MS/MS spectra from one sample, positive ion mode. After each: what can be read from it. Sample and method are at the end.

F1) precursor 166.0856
77.0379=7
79.0546=3 C6H7+
84.9590=8
91.0534=11 C7H7+ benzyl/tropylium
93.0710=9
95.0493=4
103.0538=88 C8H7+
104.0583=5
110.0344=14
119.0735=3
120.0806=100 C8H10N+ phenylalanine immonium
121.0832=9
Annotation?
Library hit: Phenylalanine; C9H11NO2; [M+H]+; OC(=O)C(N)Cc1ccccc1. Belongs to Organic acids and derivatives > Carboxylic acids and derivatives. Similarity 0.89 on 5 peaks. Retention time: 0.5 min.

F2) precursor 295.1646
91.0541=24 C7H7+
93.0628=4
119.0483=24 C8H7O+
120.0522=5
136.0747=100 C8H10NO+
137.0799=9
What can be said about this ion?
H-Tyr-Leu-OH, CC(C)CC(NC(=O)C(N)Cc1ccc(O)cc1)C(=O)O or a close isomer (C15H22N2O4, [M+H]+). Class: Carboxylic acids and derivatives. Retention time: 2.1 min.
Candidates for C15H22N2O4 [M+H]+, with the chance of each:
  H-Tyr-Leu-OH, CC(C)CC(NC(=O)C(N)Cc1ccc(O)cc1)C(=O)O (0.41)
  H-Tyr-Ile-OH, CCC(C)C(NC(=O)C(N)Cc1ccc(O)cc1)C(=O)O (0.09)
  other (0.50)

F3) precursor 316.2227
84.0834=5
86.0967=100 C5H12N+
110.0712=4 C5H8N3+
120.0800=11 C8H10N+
129.1023=8 C6H13N2O+
132.0997=12
157.1330=60 C8H17N2O+
158.1395=9
185.1294=5
199.1781=4
245.1848=8 C12H25N2O3+
Best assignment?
C15H30N3O4+; most likely C15H29N3O4 as [M+H]+. No structure assigned. Retention time: 3.1 min.
Candidates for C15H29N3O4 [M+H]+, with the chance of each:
  Ala-Ile-Ile, CCC(C)C(NC(=O)C(NC(=O)C(C)N)C(C)CC)C(=O)O (0.08)
  Ala-Ile-Leu, CCC(C)C(NC(=O)C(C)N)C(=O)NC(CC(C)C)C(=O)O (0.06)
  Ala-Leu-Ile, CCC(C)C(NC(=O)C(CC(C)C)NC(=O)C(C)N)C(=O)O (0.05)
  Ala-Leu-Leu, CC(C)CC(NC(=O)C(CC(C)C)NC(=O)C(C)N)C(=O)O (0.03)
  other (0.78)

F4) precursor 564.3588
86.0964=10
87.0445=6 C4H7O2+
89.0598=55 C4H9O2+
90.0638=5
103.0381=5 C4H7O3+
129.0994=10
131.0678=5
133.0853=100 C6H13O3+
134.0892=8
177.1106=40 C8H17O4+
186.1224=5
221.1349=7
547.3324=17 C24H51O13+
564.3553=5 precursor
Best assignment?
Ion formula C24H54NO13+; adduct and structure open. Retention time: 3.3 min.

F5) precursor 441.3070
70.0659=11 C4H8N+
84.0804=4 C5H10N+
86.0963=18 C5H12N+
120.0794=9
129.1004=3
136.0765=4
169.1317=7
183.1530=3
185.1648=3
199.1791=14 C11H23N2O+
215.1380=100 C10H19N2O3+
216.1423=10
229.1532=9 C11H21N2O3+
230.1562=3
What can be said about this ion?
C22H41N4O5+; most likely C22H40N4O5 as [M+H]+. No structure assigned. Class: Polypeptides. Retention time: 3.4 min.
Candidates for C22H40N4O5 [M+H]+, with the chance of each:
  CCC(C)C(NC(=O)C(N)CC(C)C)C(=O)N1CCCC1C(=O)NC(C(=O)O)C(C)C (in silico) (0.04)
  CC(C)CC(N)C(=O)NC(CC(C)C)C(=O)N1CCCC1C(=O)NC(C(=O)O)C(C)C (in silico) (0.03)
  CCC(C)C(N)C(=O)NC(C(=O)N1CCCC1C(=O)NC(C(=O)O)C(C)C)C(C)CC (in silico) (0.03)
  other (0.90)

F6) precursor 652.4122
87.0441=10 C4H7O2+
89.0596=52 C4H9O2+
120.0809=5
129.0995=6
133.0850=100 C6H13O3+
134.0885=7
175.0951=6 C8H15O4+
177.1111=46 C8H17O4+
178.1145=7
221.1352=7
309.1940=6
635.3805=31
636.3931=6
652.4099=9 precursor
Identity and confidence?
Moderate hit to HO-PEG14-OH, OCCOCCOCCOCCOCCOCCOCCOCCOCCOCCOCCOCCOCCOCCO; C28H58O15 as [M+NH4]+. The formula is firmer than the structure. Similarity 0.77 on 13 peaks. Retention time: 3.5 min.

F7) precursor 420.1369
127.0352=63
128.0383=5
233.0928=3
249.0859=6 C12H13N2O4+
277.0811=93
278.0836=13
295.0922=100 C19H13F2O+
296.0959=16
297.0932=3
377.1312=8 C19H19F2N2O4+
420.1352=36 precursor
Annotation?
Dolutegravir, CC1CCOC2Cn3cc(C(=O)NCc4ccc(F)cc4F)c(=O)c(O)c3C(=O)N12; C20H19F2N3O5, [M+H]+. No standard was run. Class: Pyridines and derivatives. Retention time: 4.6 min.
Candidates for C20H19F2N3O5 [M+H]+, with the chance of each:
  Dolutegravir, CC1CCOC2Cn3cc(C(=O)NCc4ccc(F)cc4F)c(=O)c(O)c3C(=O)N12 (0.97)
  other (0.03)

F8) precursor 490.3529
161.0954=7 C11H13O+
161.1317=18 C12H17+
255.2102=20 C19H27+
273.2216=64 C19H29O+
274.2236=11
383.2937=37 C26H39O2+
384.2945=9
412.3227=33
413.3264=19 C24H45O5+
430.3324=100 C27H44NO3+
431.3347=39
472.3427=17 C29H46NO4+
473.3467=7
490.3543=48 precursor
What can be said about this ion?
C29H48NO5+; most likely C29H47NO5 as [M+H]+. No structure assigned. Class: Steroids and steroid derivatives. Retention time: 4.7 min.
Candidates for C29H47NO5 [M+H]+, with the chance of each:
  CC(=O)OC1CC(CO)CNC12OC1CC3C4CCC5CC(O)CCC5(C)C4CCC3(C)C1C2C (in silico) (0.15)
  CC(=O)OC1CCC2(C)C(CCC3C2CCC2(C)C3CC3OC4(NCC(CO)CC4O)C(C)C32)C1 (in silico) (0.03)
  other (0.82)

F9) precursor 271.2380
81.0703=2 C6H9+
90.0549=14 C3H8NO2+
95.0852=4 C7H11+
180.1802=2
182.1893=11 C12H24N+
200.1992=2 C12H26NO+
253.2267=5 C15H29N2O+
271.2372=100 precursor
Which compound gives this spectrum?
Tentative composition C15H31N2O2+. Retention time: 5.0 min.
Candidates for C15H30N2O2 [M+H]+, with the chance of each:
  2-[dodecanimidoyl(methyl)amino]acetic acid, CCCCCCCCCCCC(=N)N(C)CC(=O)O (0.24)
  other (0.76)

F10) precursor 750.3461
98.0061=16 C4H4NS+
171.0950=17 C8H15N2S+
361.1926=7
422.2445=17
465.2491=22
492.2788=6
519.2428=50
520.2440=16
536.2691=74
537.2725=26
538.2714=6
580.2575=100
581.2613=33
582.2620=12
What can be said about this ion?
C38H52N7O5S2+; most likely C38H51N7O5S2 as [M+H]+. No structure assigned. Class: Carboxylic acids and derivatives. Retention time: 5.1 min.
Candidates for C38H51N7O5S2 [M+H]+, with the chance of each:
  CC(C)c1nc(CN(C)C(=O)NC(CCNCCO)C(=O)NC(CCC(Cc2ccccc2)NC(=O)OCc2cncs2)Cc2ccccc2)cs1 (0.47)
  other (0.53)

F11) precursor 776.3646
98.0061=6 C4H4NS+
171.0943=3
446.2396=4
448.2610=7
463.2705=4
491.2656=7
545.2550=8
546.2601=4
562.2845=7
563.2872=3
606.2739=100
607.2773=44
608.2758=11
776.3591=9 precursor
What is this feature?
Cobicistat, CC(C)c1nc(CN(C)C(=O)NC(CCN2CCOCC2)C(=O)NC(CCC(Cc2ccccc2)NC(=O)OCc2cncs2)Cc2ccccc2)cs1; C40H53N7O5S2, [M+H]+. No standard was run. Class: Carboxylic acids and derivatives. Retention time: 5.2 min.
Candidates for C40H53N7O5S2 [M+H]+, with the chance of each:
  Cobicistat, CC(C)c1nc(CN(C)C(=O)NC(CCN2CCOCC2)C(=O)NC(CCC(Cc2ccccc2)NC(=O)OCc2cncs2)Cc2ccccc2)cs1 (0.93)
  other (0.07)

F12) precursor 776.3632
98.0057=10 C4H4NS+
100.0756=3
446.2441=6
448.2594=9
463.2708=5
491.2658=8
545.2584=13
546.2625=5
562.2855=10
563.2867=4
606.2745=100
607.2770=41
608.2772=12
776.3613=8 precursor
Which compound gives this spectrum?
Cobicistat, CC(C)c1nc(CN(C)C(=O)NC(CCN2CCOCC2)C(=O)NC(CCC(Cc2ccccc2)NC(=O)OCc2cncs2)Cc2ccccc2)cs1; C40H53N7O5S2, [M+H]+. No standard was run. Class: Carboxylic acids and derivatives. Retention time: 5.2 min.
Candidates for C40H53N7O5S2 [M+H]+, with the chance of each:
  Cobicistat, CC(C)c1nc(CN(C)C(=O)NC(CCN2CCOCC2)C(=O)NC(CCC(Cc2ccccc2)NC(=O)OCc2cncs2)Cc2ccccc2)cs1 (0.93)
  other (0.07)

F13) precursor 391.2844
107.0848=14 C8H11+
145.1007=63 C11H13+
147.1172=16 C11H15+
149.1314=34 C11H17+
159.1162=15 C12H15+
199.1474=29 C15H19+
201.1630=16 C15H21+
213.1645=22 C16H21+
215.1788=23 C16H23+
245.1536=14 C16H21O2+
309.2570=100 C23H33+
310.2606=21
337.2531=31 C24H33O+
355.2629=62 C24H35O2+
What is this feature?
Neutral formula C24H38O4 ([M+H]+); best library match 12-Ketolithocholic acid, SMILES CC(CCC(=O)O)C1CCC2C3CCC4CC(O)CCC4(C)C3CC(=O)C12C. (Steroids and steroid derivatives). Retention time: 5.6 min.

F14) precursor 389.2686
107.0854=21 C8H11+
121.1012=19 C9H13+
145.1013=63 C11H13+
147.1162=100 C11H15+
159.1173=19 C12H15+
199.1483=29 C15H19+
213.1621=31 C16H21+
307.2417=26 C23H31+
309.2573=39 C23H33+
325.2524=71 C23H33O+
326.2552=21
335.2344=23 C24H31O+
353.2484=30 C24H33O2+
355.2623=20
Which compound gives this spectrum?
Ion formula C24H37O4+; adduct and structure open. Class: Steroids and steroid derivatives. Retention time: 5.7 min.

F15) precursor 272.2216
71.0855=6 C5H11+
81.0696=9 C6H9+
85.1013=6 C6H13+
90.0552=100 C3H8NO2+
95.0850=18 C7H11+
96.0877=3
109.1013=13 C8H13+
123.1165=4
270.2070=4
270.3193=4
Annotation?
Ion formula C15H30NO3+; adduct and structure open. Class: Carboxylic acids and derivatives. Retention time: 6.2 min.

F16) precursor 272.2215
67.0544=3
71.0859=5
81.0700=8 C6H9+
83.0859=2 C6H11+
85.1010=6 C6H13+
90.0548=100 C3H8NO2+
91.0580=2
95.0852=27 C7H11+
109.1005=12 C8H13+
183.1735=3 C12H23O+
Identity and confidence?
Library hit: CCCCCCCCCCCC(=O)NC(C)C(=O)O; C15H29NO3; [M+H]+. The isomer N-Dodecanoyl-N-methylglycine fits about as well. Retention time: 6.2 min.

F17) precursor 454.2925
95.0843=3
98.9827=2
109.1013=3
155.0102=7 C3H8O5P+
216.0600=3
221.2302=2
239.2361=4
257.2469=2
282.2774=18 C18H36NO+
283.2859=4
313.2724=100 C19H37O3+
314.2754=17
315.2843=3
316.1842=5
What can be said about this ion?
[M+H]+ of LPE 16:0, C21H44NO7P (rule-based lipid annotation). Retention time: 6.4 min.

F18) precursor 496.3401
86.0957=11 C5H12N+
104.1059=16 C5H14NO+
124.9995=5 C2H6O4P+
165.0931=3
184.0725=100 C5H15NO4P+
185.0734=5
313.2746=7 C19H37O3+
478.3280=4
493.3025=3
494.3217=3
496.3396=12 precursor
Best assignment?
Level 3: LPC 16:0 | C24H50NO7P | [M+H]+. Retention time: 6.5 min.

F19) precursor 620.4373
89.0595=39 C4H9O2+
121.0643=24 C8H9O+
133.0853=80 C6H13O3+
147.0797=20 C10H11O+
165.0904=34 C10H13O2+
177.1116=38 C8H17O4+
233.1895=76 C16H25O+
277.2155=100 C18H29O2+
278.2191=22
321.2420=16 C20H33O3+
491.2842=15 C24H43O10+
540.0060=16
603.4103=33 C32H59O10+
620.4358=26 precursor
Identity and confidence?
C32H62NO10+; most likely C32H58O10 as [M+NH4]+. No structure assigned. Retention time: 6.7 min.
Candidates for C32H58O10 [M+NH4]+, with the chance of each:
  Igepal CA, CC(C)(C)CC(C)(C)c1ccc(OCCOCCOCCOCCOCCOCCOCCOCCOCCO)cc1 (0.44)
  CCCCCCCCc1ccc(OCCOCCOCCOCCOCCOCCOCCOCCOCCO)cc1 (0.14)
  other (0.42)

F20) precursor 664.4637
89.0597=39 C4H9O2+
121.0644=20 C8H9O+
133.0854=89 C6H13O3+
147.0798=17 C10H11O+
165.0902=29 C10H13O2+
177.1117=40 C8H17O4+
233.1892=76 C16H25O+
234.1932=13
277.2154=100 C18H29O2+
278.2195=20
321.2415=15 C20H33O3+
647.4366=31 C34H63O11+
648.4389=15
664.4641=37 precursor
Best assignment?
C34H66NO11+; most likely C34H62O11 as [M+NH4]+. No structure assigned. Retention time: 6.7 min.
Candidates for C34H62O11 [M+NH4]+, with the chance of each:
  Oxtoxynol-10, CC(C)(C)CC(C)(C)c1ccc(OCCOCCOCCOCCOCCOCCOCCOCCOCCOCCO)cc1 (0.47)
  CCCCCCCCc1ccc(OCCOCCOCCOCCOCCOCCOCCOCCOCCOCCO)cc1 (0.09)
  CCCCCC(C)(C)c1ccc(OCCOCCOCCOCCOCCOCCOCCOCCOCCOCCO)cc1 (0.03)
  other (0.41)

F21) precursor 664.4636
89.0597=41 C4H9O2+
121.0641=23 C8H9O+
133.0853=86 C6H13O3+
147.0800=16 C10H11O+
165.0902=29 C10H13O2+
177.1121=37 C8H17O4+
209.1171=15 C12H17O3+
233.1895=70 C16H25O+
234.1928=12
277.2156=100 C18H29O2+
278.2188=19
321.2418=16 C20H33O3+
647.4358=32 C34H63O11+
664.4625=38 precursor
Identity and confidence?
C34H66NO11+; most likely C34H62O11 as [M+NH4]+. No structure assigned. Retention time: 6.7 min.
Candidates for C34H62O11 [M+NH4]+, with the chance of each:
  Oxtoxynol-10, CC(C)(C)CC(C)(C)c1ccc(OCCOCCOCCOCCOCCOCCOCCOCCOCCOCCO)cc1 (0.47)
  CCCCCCCCc1ccc(OCCOCCOCCOCCOCCOCCOCCOCCOCCOCCO)cc1 (0.09)
  CCCCCC(C)(C)c1ccc(OCCOCCOCCOCCOCCOCCOCCOCCOCCOCCO)cc1 (0.03)
  other (0.41)

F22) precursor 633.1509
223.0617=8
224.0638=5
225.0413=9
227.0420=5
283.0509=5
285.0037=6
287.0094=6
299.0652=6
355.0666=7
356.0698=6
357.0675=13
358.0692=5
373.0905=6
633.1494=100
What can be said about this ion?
No confident match or formula. Retention time: 8.8 min.

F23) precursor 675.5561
149.1320=6 C11H17+
175.1474=5 C13H19+
195.1380=5 C12H19O2+
215.1794=6 C16H23+
247.1678=7 C16H23O2+
247.2407=5 C18H31+
261.1859=7 C17H25O2+
265.2517=8 C18H33O+
283.2631=8 C18H35O2+
311.2739=6 C23H35+
321.2558=6 C24H33+
339.2675=12 C24H35O+
357.2784=100 C24H37O2+
358.2812=26
Which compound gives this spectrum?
Ion formula C42H75O6+; adduct and structure open. Class: Steroids and steroid derivatives. Retention time: 9.6 min.

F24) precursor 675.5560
141.1267=7 C9H17O+
147.1175=6 C11H15+
161.1330=6 C12H17+
195.1359=7
201.1640=7 C15H21+
247.1673=6 C16H23O2+
261.1848=11 C17H25O2+
263.2339=6
281.2454=10 C18H33O2+
299.2575=23 C18H35O3+
311.2751=7
339.2674=16 C24H35O+
357.2781=100 C24H37O2+
358.2819=31
Identity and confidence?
Ion formula C42H75O6+; adduct and structure open. Class: Steroids and steroid derivatives. Retention time: 9.6 min.

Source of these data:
Sample origin: Homo sapiens
Instrument: maXis
Preparation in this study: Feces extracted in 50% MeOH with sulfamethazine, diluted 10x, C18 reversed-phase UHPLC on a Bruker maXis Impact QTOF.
This injection: clinical group: HIV infection with opioid and methamphetamine addiction; material: feces; treatment: with buffer; extract: 50% methanol; method: C18 RP-UHPLC, Bruker maXis Impact
Title: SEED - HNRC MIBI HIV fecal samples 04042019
